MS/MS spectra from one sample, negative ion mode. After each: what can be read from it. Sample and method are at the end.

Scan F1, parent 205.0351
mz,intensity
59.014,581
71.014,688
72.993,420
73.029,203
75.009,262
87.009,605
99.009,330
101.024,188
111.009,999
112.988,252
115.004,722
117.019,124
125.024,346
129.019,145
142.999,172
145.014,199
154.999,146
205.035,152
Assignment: The ion is C7H9O7-. (p = 1.00). Energy setting: 27.5.
Annotated peaks: 205.035 precursor | 145.014 C5H5O5- loss of C2H4O2 | 142.999 C5H3O5- loss of C2H6O2 | 129.019 C5H5O4- loss of C2H4O3 | 125.024 C6H5O3- loss of CH4O4 | 117.019 C4H5O4- loss of C3H4O3 | 115.004 C4H3O4- loss of C3H6O3 | 112.988 C4HO4- loss of C3H8O3 | 111.009 C5H3O3- loss of C2H6O4 | 101.024 C4H5O3- loss of C3H4O4 | 99.009 C4H3O3- loss of C3H6O4 | 87.009 C3H3O3- loss of C4H6O4 | 75.009 C2H3O3- loss of C5H6O4 | 73.029 C3H5O2- loss of C4H4O5 | 72.993 C2HO3- loss of C5H8O4 | 71.014 C3H3O2- loss of C4H6O5 | 59.014 C2H3O2- loss of C5H6O5

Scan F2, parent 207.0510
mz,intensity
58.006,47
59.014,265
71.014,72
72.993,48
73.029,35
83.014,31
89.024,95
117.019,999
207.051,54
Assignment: Likely formula C7H12O7 ([M-H]-, ion C7H11O7-). (p = 0.97). Energy setting: 27.5.
Annotated peaks: 207.051 precursor | 117.019 C4H5O4- loss of C3H6O3 | 89.024 C3H5O3- loss of C4H6O4 | 72.993 C2HO3- loss of C5H10O4 | 71.014 C3H3O2- loss of C4H8O5 | 59.014 C2H3O2- loss of C5H8O5
Structure candidates for C7H12O7 [M-H]-, most likely first: 2,4,5,6,7-pentahydroxy-3-oxoheptanal, O=CC(O)C(=O)C(O)C(O)C(O)CO, p=0.11 | none of these, p=0.89

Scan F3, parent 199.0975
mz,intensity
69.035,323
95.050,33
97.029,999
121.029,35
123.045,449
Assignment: The ion is C10H15O4-. (p = 0.98). Energy setting: 27.5.
Annotated peaks: 123.045 C7H7O2- loss of C3H8O2 | 97.029 C5H5O2- loss of C5H10O2 | 69.035 C4H5O- loss of C6H10O3

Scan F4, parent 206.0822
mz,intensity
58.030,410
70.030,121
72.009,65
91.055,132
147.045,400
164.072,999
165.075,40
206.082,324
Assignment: [M-H]- of N-acetylphenylalanine (C11H13NO3); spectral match. CC(=O)NC(Cc1ccccc1)C(=O)O. Energy setting: 27.5.
Annotated peaks: 206.082 precursor | 164.072 C9H10NO2- loss of C2H2O | 147.045 C9H7O2- (piece *C(Cc1ccccc1)C(=O)O) | 91.055 C7H7- (piece *Cc1ccccc1) | 72.009 C2H2NO2- loss of C9H10O | 70.030 C3H4NO- loss of C8H8O2 | 58.030 C2H4NO- loss of C9H8O2

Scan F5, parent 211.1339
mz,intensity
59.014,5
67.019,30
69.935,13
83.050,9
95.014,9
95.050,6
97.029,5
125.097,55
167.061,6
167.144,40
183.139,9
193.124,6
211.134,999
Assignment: The ion is C12H19O3-. (p = 1.00). Energy setting: 27.5.
Annotated peaks: 211.134 precursor | 193.124 C12H17O2- loss of H2O | 183.139 C11H19O2- loss of CO | 167.144 C11H19O- loss of CO2 | 125.097 C8H13O- loss of C4H6O2 | 97.029 C5H5O2- loss of C7H14O | 95.050 C6H7O- loss of C6H12O2 | 95.014 C5H3O2- loss of C7H16O | 83.050 C5H7O- loss of C7H12O2 | 67.019 C4H3O- loss of C8H16O2 | 59.014 C2H3O2- loss of C10H16O

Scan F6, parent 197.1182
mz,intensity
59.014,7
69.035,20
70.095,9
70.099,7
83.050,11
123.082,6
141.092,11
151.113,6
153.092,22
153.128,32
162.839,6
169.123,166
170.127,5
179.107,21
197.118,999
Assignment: The ion is C11H17O3-. (p = 1.00). Energy setting: 27.5.
Annotated peaks: 197.118 precursor | 179.107 C11H15O2- loss of H2O | 169.123 C10H17O2- loss of CO | 153.128 C10H17O- loss of CO2 | 153.092 C9H13O2- loss of C2H4O | 141.092 C8H13O2- loss of C3H4O | 83.050 C5H7O- loss of C6H10O2 | 69.035 C4H5O- loss of C7H12O2 | 59.014 C2H3O2- loss of C9H14O

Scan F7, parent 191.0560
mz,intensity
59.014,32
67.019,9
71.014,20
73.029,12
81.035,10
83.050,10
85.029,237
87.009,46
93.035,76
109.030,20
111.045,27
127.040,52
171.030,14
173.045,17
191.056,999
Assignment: Putatively Quinic acid (C7H12O6, [M-H]-): O=C(O)C1(O)CC(O)C(O)C(O)C1. Energy setting: 27.5.
Annotated peaks: 191.056 precursor | 173.045 C7H9O5- loss of H2O | 127.040 C6H7O3- loss of CH2O2 + H2O | 111.045 C6H7O2- loss of CH4O4 | 109.030 C6H5O2- loss of CH6O4 | 93.035 C6H5O- loss of CH6O5 | 87.009 C3H3O3- loss of C4H8O3 | 85.029 C4H5O2- loss of C3H6O4 | 83.050 C5H7O- loss of C2H4O5 | 81.035 C5H5O- loss of C2H6O5 | 73.029 C3H5O2- loss of C4H6O4 | 71.014 C3H3O2- loss of C4H8O4 | 67.019 C4H3O- loss of C3H8O5 | 59.014 C2H3O2- acetate or sugar cross-ring ion

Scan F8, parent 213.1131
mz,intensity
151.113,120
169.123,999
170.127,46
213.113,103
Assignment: Likely formula C11H18O4 ([M-H]-, ion C11H17O4-). (p = 1.00). Energy setting: 27.5.
Annotated peaks: 213.113 precursor | 169.123 C10H17O2- loss of CO2 | 151.113 C10H15O- loss of CH2O3

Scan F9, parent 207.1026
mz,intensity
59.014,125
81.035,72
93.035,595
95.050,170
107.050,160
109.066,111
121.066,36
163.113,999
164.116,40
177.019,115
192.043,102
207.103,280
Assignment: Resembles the [M-H]- spectrum of 4-hydroxy-3,5,6-trimethyl-2H-pyran-2-one (Cc1oc(=O)c(C)c(O)c1C, m/z 153.0557); the precursor differs by +C4H6. Likely C12H16O3, observed as [M-H]-. The formula is firmer than the structure. Energy setting: 27.5.
Annotated peaks: 207.103 precursor | 163.113 C11H15O- loss of CO2 | 109.066 C7H9O- loss of C5H6O2 | 107.050 C7H7O- loss of C5H8O2 | 95.050 C6H7O- loss of C6H8O2 | 93.035 C6H5O- loss of C6H10O2

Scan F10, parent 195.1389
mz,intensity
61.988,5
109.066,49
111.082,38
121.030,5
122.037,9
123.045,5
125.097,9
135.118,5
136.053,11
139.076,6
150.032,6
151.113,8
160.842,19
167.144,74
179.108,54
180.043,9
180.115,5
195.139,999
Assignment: The ion is C12H19O2-. (p = 0.99). Energy setting: 27.5.
Annotated peaks: 195.139 precursor | 179.108 C11H15O2- loss of CH4 | 167.144 C11H19O- loss of CO | 151.113 C10H15O- loss of C2H4O | 139.076 C8H11O2- loss of C4H8 | 135.118 C10H15- loss of C2H4O2 | 125.097 C8H13O- loss of C4H6O | 123.045 C7H7O2- loss of C5H12 | 111.082 C7H11O- loss of C5H8O | 109.066 C7H9O- loss of C5H10O

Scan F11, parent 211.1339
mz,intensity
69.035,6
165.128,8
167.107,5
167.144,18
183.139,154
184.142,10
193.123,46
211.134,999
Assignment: The ion is C12H19O3-. (p = 1.00). Energy setting: 27.5.
Annotated peaks: 211.134 precursor | 193.123 C12H17O2- loss of H2O | 183.139 C11H19O2- loss of CO | 167.144 C11H19O- loss of CO2 | 165.128 C11H17O- loss of CH2O2

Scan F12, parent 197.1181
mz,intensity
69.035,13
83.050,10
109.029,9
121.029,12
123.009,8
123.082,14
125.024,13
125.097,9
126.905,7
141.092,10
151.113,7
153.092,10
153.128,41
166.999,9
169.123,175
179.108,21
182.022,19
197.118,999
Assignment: The ion is C11H17O3-. (p = 1.00). Energy setting: 27.5.
Annotated peaks: 197.118 precursor | 179.108 C11H15O2- loss of H2O | 169.123 C10H17O2- loss of CO | 153.128 C10H17O- loss of CO2 | 153.092 C9H13O2- loss of C2H4O | 141.092 C8H13O2- loss of C3H4O | 125.097 C8H13O- loss of C3H4O2 | 125.024 C6H5O3- loss of C5H12 | 123.082 C8H11O- loss of C3H6O2 | 109.029 C6H5O2- loss of C5H12O | 83.050 C5H7O- loss of C6H10O2 | 69.035 C4H5O- loss of C7H12O2

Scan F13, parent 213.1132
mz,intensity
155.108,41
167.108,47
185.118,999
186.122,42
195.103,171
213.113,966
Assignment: Likely formula C11H18O4 ([M-H]-, ion C11H17O4-). (p = 0.92). Energy setting: 27.5.
Annotated peaks: 213.113 precursor | 195.103 C11H15O3- loss of H2O | 185.118 C10H17O3- loss of CO | 167.108 C10H15O2- loss of CH2O2 | 155.108 C9H15O2- loss of C2H2O2

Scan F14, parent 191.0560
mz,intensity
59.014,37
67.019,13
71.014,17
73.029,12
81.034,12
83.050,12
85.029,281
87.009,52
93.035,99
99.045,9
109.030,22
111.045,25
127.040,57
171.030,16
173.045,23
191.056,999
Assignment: Level 2: Quinic acid | C7H12O6 | [M-H]- | O=C(O)C1(O)CC(O)C(O)C(O)C1. Energy setting: 27.5.
Annotated peaks: 191.056 precursor | 173.045 C7H9O5- loss of H2O | 127.040 C6H7O3- loss of CH2O2 + H2O | 111.045 C6H7O2- loss of CH4O4 | 109.030 C6H5O2- loss of CH6O4 | 99.045 C5H7O2- loss of C2H4O4 | 93.035 C6H5O- loss of CH6O5 | 87.009 C3H3O3- loss of C4H8O3 | 85.029 C4H5O2- loss of C3H6O4 | 83.050 C5H7O- loss of C2H4O5 | 81.034 C5H5O- loss of C2H6O5 | 73.029 C3H5O2- loss of C4H6O4 | 71.014 C3H3O2- loss of C4H8O4 | 67.019 C4H3O- loss of C3H8O5 | 59.014 C2H3O2- acetate or sugar cross-ring ion

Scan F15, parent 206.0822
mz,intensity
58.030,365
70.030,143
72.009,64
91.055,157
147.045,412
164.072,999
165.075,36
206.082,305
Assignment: C11H13NO3, seen as [M-H]-. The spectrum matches N-acetylphenylalanine, CC(=O)NC(Cc1ccccc1)C(=O)O (MSI level 2). Energy setting: 27.5.
Annotated peaks: 206.082 precursor | 164.072 C9H10NO2- loss of C2H2O | 147.045 C9H7O2- (piece *C(Cc1ccccc1)C(=O)O) | 91.055 C7H7- (piece *Cc1ccccc1) | 72.009 C2H2NO2- loss of C9H10O | 70.030 C3H4NO- loss of C8H8O2 | 58.030 C2H4NO- loss of C9H8O2

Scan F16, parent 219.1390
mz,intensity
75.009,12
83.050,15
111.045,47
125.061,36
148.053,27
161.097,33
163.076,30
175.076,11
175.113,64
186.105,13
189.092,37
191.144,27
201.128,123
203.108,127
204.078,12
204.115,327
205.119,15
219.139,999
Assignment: Likely formula C14H20O2 ([M-H]-, ion C14H19O2-). (p = 0.99). Energy setting: 27.5.
Annotated peaks: 219.139 precursor | 204.115 C13H16O2-• | 203.108 C13H15O2- loss of CH4 | 201.128 C14H17O- loss of H2O | 191.144 C13H19O- loss of CO | 189.092 C12H13O2- loss of C2H6 | 175.113 C12H15O- loss of C2H4O | 163.076 C10H11O2- loss of C4H8 | 161.097 C11H13O- loss of C3H6O | 125.061 C7H9O2- loss of C7H10 | 111.045 C6H7O2- loss of C8H12 | 83.050 C5H7O- loss of C9H12O
Structure candidates for C14H20O2 [M-H]-, most likely first: CC1=C2C(CC1=O)CC1(O)CCC(C)(C)C21, p=0.18 | CC1(C)CCC=CC2=C(O)C(=O)CCC21C, p=0.06 | CC1=CC(=O)C2(C)CC(C)=C(C)CC2C1O, p=0.05 | none of these, p=0.71

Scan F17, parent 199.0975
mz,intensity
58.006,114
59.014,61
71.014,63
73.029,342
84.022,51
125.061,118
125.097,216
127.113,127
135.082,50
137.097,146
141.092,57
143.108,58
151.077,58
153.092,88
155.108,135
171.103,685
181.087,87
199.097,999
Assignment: The ion is C10H15O4-. (p = 1.00). Energy setting: 27.5.
Annotated peaks: 199.097 precursor | 181.087 C10H13O3- loss of H2O | 171.103 C9H15O3- loss of CO | 155.108 C9H15O2- loss of CO2 | 153.092 C9H13O2- loss of CH2O2 | 151.077 C9H11O2- loss of CH4O2 | 143.108 C8H15O2- loss of C2O2 | 141.092 C8H13O2- loss of C2H2O2 | 137.097 C9H13O- loss of CH2O3 | 135.082 C9H11O- loss of CH2O2 + H2O | 127.113 C8H15O- loss of C2O3 | 125.097 C8H13O- loss of C2H2O3 | 125.061 C7H9O2- loss of C3H6O2 | 73.029 C3H5O2- loss of C7H10O2 | 71.014 C3H3O2- loss of C7H12O2 | 59.014 C2H3O2- loss of C8H12O2

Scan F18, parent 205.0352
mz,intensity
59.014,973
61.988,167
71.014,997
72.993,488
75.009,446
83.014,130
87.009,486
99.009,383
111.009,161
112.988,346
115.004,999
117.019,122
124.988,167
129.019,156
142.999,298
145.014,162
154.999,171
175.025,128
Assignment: The ion is C7H9O7-. (p = 1.00). Energy setting: 27.5.
Annotated peaks: 175.025 C6H7O6- loss of CH2O | 145.014 C5H5O5- loss of C2H4O2 | 142.999 C5H3O5- loss of C2H6O2 | 129.019 C5H5O4- loss of C2H4O3 | 117.019 C4H5O4- loss of C3H4O3 | 115.004 C4H3O4- loss of C3H6O3 | 112.988 C4HO4- loss of C3H8O3 | 111.009 C5H3O3- loss of C2H6O4 | 99.009 C4H3O3- loss of C3H6O4 | 87.009 C3H3O3- loss of C4H6O4 | 83.014 C4H3O2- loss of C3H6O5 | 75.009 C2H3O3- loss of C5H6O4 | 72.993 C2HO3- loss of C5H8O4 | 71.014 C3H3O2- loss of C4H6O5 | 59.014 C2H3O2- loss of C5H6O5

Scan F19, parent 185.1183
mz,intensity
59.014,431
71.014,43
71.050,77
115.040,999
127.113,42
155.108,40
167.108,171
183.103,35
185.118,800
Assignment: Likely formula C10H18O3 ([M-H]-, ion C10H17O3-). (p = 0.99). Energy setting: 27.5.
Annotated peaks: 185.118 precursor | 167.108 C10H15O2- loss of H2O | 155.108 C9H15O2- loss of CH2O | 127.113 C8H15O- loss of C2H2O2 | 115.040 C5H7O3- loss of C5H10 | 71.050 C4H7O- loss of C6H10O2 | 71.014 C3H3O2- loss of C7H14O | 59.014 C2H3O2- loss of C8H14O

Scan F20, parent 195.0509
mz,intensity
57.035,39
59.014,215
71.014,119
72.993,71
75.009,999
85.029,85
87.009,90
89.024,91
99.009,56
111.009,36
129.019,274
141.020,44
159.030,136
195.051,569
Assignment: C6H12O7, [M-H]-: Gluconic acid or an isomer (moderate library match). OC(=O)C(O)C(O)C(O)C(O)CO. Energy setting: 27.5.
Annotated peaks: 195.051 precursor | 159.030 C6H7O5- loss of 2 H2O | 129.019 C5H5O4- loss of CH6O3 | 99.009 C4H3O3- loss of C2H8O4 | 89.024 C3H5O3- loss of C3H6O4 | 87.009 C3H3O3- loss of C3H8O4 | 85.029 C4H5O2- loss of C2H6O5 | 75.009 C2H3O3- loss of C4H8O4 | 72.993 C2HO3- loss of C4H10O4 | 71.014 C3H3O2- loss of C3H8O5 | 59.014 C2H3O2- loss of C4H8O5 | 57.035 C3H5O- loss of C3H6O6

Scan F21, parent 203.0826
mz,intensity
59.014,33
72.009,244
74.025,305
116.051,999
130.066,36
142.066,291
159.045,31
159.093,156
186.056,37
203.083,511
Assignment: Putatively Tryptophan (C11H12N2O2, [M-H]-): NC(Cc1c[nH]c2ccccc12)C(=O)O. Energy setting: 27.5.
Annotated peaks: 203.083 precursor | 186.056 C11H8NO2- loss of NH3 | 159.093 C10H11N2- loss of CO2 | 142.066 C10H8N- loss of CH3NO2 | 130.066 C9H8N- (piece *Cc1c[nH]c2ccccc12) | 116.051 C8H6N- (piece *c1c[nH]c2ccccc12) | 74.025 C2H4NO2- glycinate | 72.009 C2H2NO2- loss of C9H9N

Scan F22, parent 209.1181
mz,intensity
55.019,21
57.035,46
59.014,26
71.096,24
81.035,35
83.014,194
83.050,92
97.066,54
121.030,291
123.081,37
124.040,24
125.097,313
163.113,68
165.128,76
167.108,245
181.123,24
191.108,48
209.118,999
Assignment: The ion is C12H17O3-. (p = 1.00). Energy setting: 27.5.
Annotated peaks: 209.118 precursor | 191.108 C12H15O2- loss of H2O | 181.123 C11H17O2- loss of CO | 167.108 C10H15O2- loss of C2H2O | 165.128 C11H17O- loss of CO2 | 163.113 C11H15O- loss of CH2O2 | 125.097 C8H13O- loss of C4H4O2 | 123.081 C8H11O- loss of C4H6O2 | 121.030 C7H5O2- loss of C5H12O | 97.066 C6H9O- loss of C6H8O2 | 83.050 C5H7O- loss of C7H10O2 | 83.014 C4H3O2- loss of C8H14O | 81.035 C5H5O- loss of C7H12O2 | 59.014 C2H3O2- loss of C10H14O | 57.035 C3H5O- loss of C9H12O2 | 55.019 C3H3O- loss of C9H14O2

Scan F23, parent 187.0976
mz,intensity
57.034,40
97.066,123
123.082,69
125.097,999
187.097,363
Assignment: [M-H]- of Azelaic acid (C9H16O4); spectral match. C(CCCCCCC(=O)O)C(=O)O. Energy setting: 27.5.
Annotated peaks: 187.097 precursor | 125.097 C8H13O- loss of CH2O3 | 123.082 C8H11O- loss of CH2O2 + H2O | 97.066 C6H9O- loss of C3H6O3 | 57.034 C3H5O- loss of C6H10O3

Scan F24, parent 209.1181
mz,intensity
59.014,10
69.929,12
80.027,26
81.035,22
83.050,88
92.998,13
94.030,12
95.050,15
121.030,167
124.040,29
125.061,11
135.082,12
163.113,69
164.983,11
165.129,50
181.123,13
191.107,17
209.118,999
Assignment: The ion is C12H17O3-. (p = 1.00). Energy setting: 27.5.
Annotated peaks: 209.118 precursor | 191.107 C12H15O2- loss of H2O | 181.123 C11H17O2- loss of CO | 165.129 C11H17O- loss of CO2 | 163.113 C11H15O- loss of CH2O2 | 135.082 C9H11O- loss of C3H6O2 | 125.061 C7H9O2- loss of C5H8O | 121.030 C7H5O2- loss of C5H12O | 95.050 C6H7O- loss of C6H10O2 | 83.050 C5H7O- loss of C7H10O2 | 81.035 C5H5O- loss of C7H12O2 | 80.027 C5H4O-• | 59.014 C2H3O2- loss of C10H14O

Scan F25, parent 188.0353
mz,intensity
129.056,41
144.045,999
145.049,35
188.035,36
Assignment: Likely formula C10H7NO3 ([M-H]-, ion C10H6NO3-). (p = 0.97). Energy setting: 27.5.
Annotated peaks: 188.035 precursor | 144.045 C9H6NO- loss of CO2
Structure candidates for C10H7NO3 [M-H]-, most likely first: Kynurenic acid, O=C(O)c1cc(=O)c2ccccc2[nH]1, p=0.16 | 4-oxo-1H-quinoline-3-carboxylic acid, O=C(O)c1cnc2ccccc2c1O, p=0.04 | none of these, p=0.80

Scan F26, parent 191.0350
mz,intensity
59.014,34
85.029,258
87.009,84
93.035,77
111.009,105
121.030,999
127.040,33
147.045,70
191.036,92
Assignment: Likely formula C10H8O4 ([M-H]-, ion C10H7O4-). (p = 0.95). Energy setting: 27.5.
Annotated peaks: 191.036 precursor | 147.045 C9H7O2- loss of CO2 | 121.030 C7H5O2- loss of C3H2O2 | 111.009 C5H3O3- loss of C5H4O | 93.035 C6H5O- loss of C4H2O3 | 87.009 C3H3O3- loss of C7H4O

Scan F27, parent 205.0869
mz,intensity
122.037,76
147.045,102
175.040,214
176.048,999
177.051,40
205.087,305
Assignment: Likely formula C12H14O3 ([M-H]-, ion C12H13O3-). (p = 0.99). Energy setting: 27.5.
Annotated peaks: 205.087 precursor | 176.048 C10H8O3-• | 175.040 C10H7O3- loss of C2H6 | 147.045 C9H7O2- loss of C3H6O

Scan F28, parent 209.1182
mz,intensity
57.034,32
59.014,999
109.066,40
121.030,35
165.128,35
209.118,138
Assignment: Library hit: Jasmonic acid; C12H18O3; [M-H]-; CCC=CCC1C(=O)CCC1CC(=O)O. Energy setting: 27.5.
Annotated peaks: 209.118 precursor | 165.128 C11H17O- loss of CO2 | 109.066 C7H9O- loss of C5H8O2 | 59.014 C2H3O2- acetate or sugar cross-ring ion | 57.034 C3H5O- loss of C9H12O2

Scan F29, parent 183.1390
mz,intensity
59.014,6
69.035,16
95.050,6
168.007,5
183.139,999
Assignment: Likely formula C11H20O2 ([M-H]-, ion C11H19O2-). (p = 0.92). Energy setting: 27.5.
Annotated peaks: 183.139 precursor | 95.050 C6H7O- loss of C5H12O | 69.035 C4H5O- loss of C7H14O | 59.014 C2H3O2- loss of C9H16

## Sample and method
Source given for the study: Nyssa sinensis
Acquired on: Q Exactive
Study: Reference metabolome of Nyssa sinensis, several tissues, redundant spectra removed
